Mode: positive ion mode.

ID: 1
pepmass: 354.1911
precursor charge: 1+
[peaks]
354.1924: 100 C18H28NO6+ precursor
337.1649: 9 C18H25O6+ (NH3 lost)
336.1483: 6
322.1653: 9 C17H24NO5+ (CH4O lost)
319.1547: 13 C18H23O5+ (H2O + NH3 lost)
301.1437: 7 C18H21O4+ (2 H2O + NH3 lost)
294.1695: 86 C16H24NO4+ (C2H4O2 lost)
290.1440: 7
280.1180: 7 C14H18NO5+ (C4H10O lost)
273.1487: 6 C17H21O3+ (CH7NO3 lost)
262.1437: 24 C15H20NO3+ (C3H8O3 lost)
248.0915: 9
234.1492: 17 C14H20NO2+
230.1170: 12
217.1232: 6 C14H17O2+
207.1385: 7 C13H19O2+
205.1225: 12 C13H17O2+
203.1067: 16 C13H15O2+
202.1226: 22 C13H16NO+
177.0914: 7 C11H13O2+
175.1120: 17 C12H15O+
174.1269: 7 C12H16N+
173.0965: 7 C12H13O+
166.0863: 14 C9H12NO2+
161.0963: 9 C11H13O+
157.1013: 10
155.1067: 7 C9H15O2+
145.1009: 8
140.0707: 12 C7H10NO2+
133.1013: 7
119.0856: 11 C9H11+
102.0549: 8 C4H8NO2+
95.0856: 34 C7H11+
94.0652: 6 C6H8N+
88.0394: 43 C3H6NO2+
80.0497: 23 C5H6N+
ID: The ion is C18H28NO6+. (p = 0.99). RT = 5.7 min

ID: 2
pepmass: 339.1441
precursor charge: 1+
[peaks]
339.1429: 100 C17H23O7+ precursor
322.1731: 28
321.1695: 51
321.1332: 66 C17H21O6+ (H2O lost)
303.1584: 53
303.1221: 59 C17H19O5+ (2 H2O lost)
293.1381: 50 C16H21O5+ (CH2O2 lost)
275.1640: 40
275.1279: 68 C16H19O4+ (CH2O2 + H2O lost)
261.1118: 30 C15H17O4+ (C2H6O3 lost)
257.1541: 33
257.1168: 40 C16H17O3+ (CH6O4 lost)
247.1330: 42 C15H19O3+ (C2H4O4 lost)
233.1174: 43 C14H17O3+
231.1374: 25 C15H19O2+
229.1225: 51 C15H17O2+
219.1367: 26
219.1019: 37 C13H15O3+
215.1434: 26 C15H19O+
215.1070: 31 C14H15O2+
201.1277: 34 C14H17O+
191.1066: 26 C12H15O2+
187.1120: 41 C13H15O+
175.1124: 38 C12H15O+
173.1324: 25 C13H17+
173.0969: 31 C12H13O+
171.1167: 27 C13H15+
163.0755: 26 C10H11O2+
161.0961: 34 C11H13O+
159.1170: 27 C12H15+
159.0801: 29 C11H11O+
147.1171: 27 C11H15+
145.1017: 35
133.1014: 33
119.0856: 31 C9H11+
105.0702: 26 C8H9+
ID: Ion C17H23O7+, likely [M+H]+ of C17H22O7; structure open. (p = 0.79). RT = 5.7 min

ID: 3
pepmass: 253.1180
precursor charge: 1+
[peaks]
253.1183: 100 C12H17N2O4+ precursor
235.1325: 2
221.0926: 17 C11H13N2O3+ (CH4O lost)
207.1386: 1
207.1014: 1
194.1050: 9 C10H14N2O2+•
193.1229: 1
193.0976: 11 C10H13N2O2+ (C2H4O2 lost)
189.1279: 1
189.0659: 6 C10H9N2O2+ (C2H8O2 lost)
175.1122: 1
161.0960: 1
161.0711: 33 C9H9N2O+ (C3H8O3 lost)
147.1176: 1 C11H15+
147.0802: 1
147.0552: 2 C8H7N2O+
134.0840: 2
133.1013: 1
133.0759: 3 C8H9N2+
119.0854: 1
ID: Ion C12H17N2O4+, likely [M+H]+ of C12H16N2O4; structure open. (p = 0.99). RT = 5.6 min.
Candidates for C12H16N2O4 [M+H]+, with the chance of each: methyl 3-[5-(3-methoxy-3-oxopropyl)pyrazin-2-yl]propanoate, COC(=O)CCc1cnc(CCC(=O)OC)cn1 11%; something else 89%

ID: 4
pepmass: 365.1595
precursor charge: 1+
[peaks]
365.1599: 100 C19H25O7+ precursor
347.1866: 29
347.1497: 70 C19H23O6+ (H2O lost)
329.1757: 29
329.1384: 40 C19H21O5+ (2 H2O lost)
319.1545: 43 C18H23O5+ (CH2O2 lost)
305.1386: 19 C17H21O5+ (C2H4O2 lost)
301.1795: 24
301.1429: 60 C18H21O4+ (CH2O2 + H2O lost)
287.1279: 24 C17H19O4+ (C2H6O3 lost)
283.1689: 18
283.1323: 42 C18H19O3+ (CH6O4 lost)
273.1488: 35 C17H21O3+ (C2H4O4 lost)
259.1328: 25 C16H19O3+
257.1539: 18 C17H21O2+
255.1381: 36 C17H19O2+
245.1182: 20 C15H17O3+
241.1228: 30 C16H17O2+
231.1382: 17 C15H19O2+
227.1430: 20 C16H19O+
227.1070: 24 C15H15O2+
215.1068: 17 C14H15O2+
213.1280: 23 C15H17O+
209.1336: 17 C16H17+
199.1121: 19 C14H15O+
187.1113: 17 C13H15O+
185.0969: 17 C13H13O+
171.1169: 20 C13H15+
161.0967: 20 C11H13O+
159.1174: 17 C12H15+
157.1012: 18
145.1016: 17
135.0805: 20 C9H11O+
119.0855: 19 C9H11+
109.0651: 19 C7H9O+
107.0857: 16 C8H11+
ID: The ion is C19H25O7+. (p = 1.00). RT = 5.7 min

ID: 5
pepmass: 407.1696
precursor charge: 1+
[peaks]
407.1698: 100 C21H27O8+ precursor
389.1993: 13
389.1583: 38 C21H25O7+ (H2O lost)
371.1936: 18
371.1455: 32
361.1654: 25 C20H25O6+ (CH2O2 lost)
347.1499: 14 C19H23O6+ (C2H4O2 lost)
343.1925: 16
343.1541: 46 C20H23O5+ (CH2O2 + H2O lost)
329.1385: 18 C19H21O5+ (C2H6O3 lost)
325.1798: 21
325.1431: 35 C20H21O4+ (CH6O4 lost)
315.1586: 23 C19H23O4+ (C2H4O4 lost)
311.1258: 15
301.1430: 15 C18H21O4+
297.1484: 24 C19H21O3+
287.1292: 13
283.1330: 22 C18H19O3+
269.1525: 19
255.1378: 21 C17H19O2+
241.1227: 16 C16H17O2+
227.1434: 14 C16H19O+
225.1277: 13 C16H17O+
213.0912: 13 C14H13O2+
199.1114: 14 C14H15O+
187.1121: 14 C13H15O+
185.1323: 15 C14H17+
183.1173: 13 C14H15+
175.0755: 13 C11H11O2+
173.0962: 14 C12H13O+
171.1175: 17 C13H15+
159.0804: 17 C11H11O+
147.0806: 13 C10H11O+
135.0806: 13 C9H11O+
119.0858: 14 C9H11+
109.0649: 14 C7H9O+
ID: Ion C21H27O8+, likely [M+H]+ of C21H26O8; structure open. (p = 0.84). RT = 5.7 min

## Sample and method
Source given for the study: environmental samples
Instrument: Q Exactive
Preparation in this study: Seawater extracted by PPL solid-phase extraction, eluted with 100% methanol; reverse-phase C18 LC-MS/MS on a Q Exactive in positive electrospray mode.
This injection: material: seawater dissolved organic matter; method: C18 reverse phase, positive ESI, Q Exactive; extract: PPL solid-phase extraction, methanol elution; latitude and longitude as deposited: 34.85 N, 121.54 W
Title: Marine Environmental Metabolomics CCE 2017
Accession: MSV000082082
